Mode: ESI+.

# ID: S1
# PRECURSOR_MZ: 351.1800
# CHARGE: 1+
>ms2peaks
[93.070]=225 = C7H9+;
[95.049]=246 = C6H7O+;
[107.085]=276 = C8H11+;
[109.065]=241 = C7H9O+;
[119.085]=242 = C9H11+;
[121.101]=244;
[123.080]=201 = C8H11O+;
[133.101]=235;
[145.101]=233;
[153.090]=211 = C9H13O2+ loss of C10H14O4;
[159.117]=280 = C12H15+ loss of C7H12O6;
[185.132]=202 = C14H17+ loss of C5H10O6;
[245.153]=194 = C16H21O2+ loss of C3H6O4;
[269.153]=278 = C18H21O2+ loss of CH6O4;
[287.163]=470 = C18H23O3+ loss of CH2O2 + H2O;
[305.174]=225 = C18H25O4+ loss of CH2O2;
[315.158]=435 = C19H23O4+ loss of 2 H2O;
[315.195]=206;
[333.169]=691 = C19H25O5+ loss of H2O;
[333.205]=196;
[334.171]=220;
[351.178]=999 = C19H27O6+ precursor
ID: Ion formula C19H27O6+; adduct and structure open. tR 6.6 min.
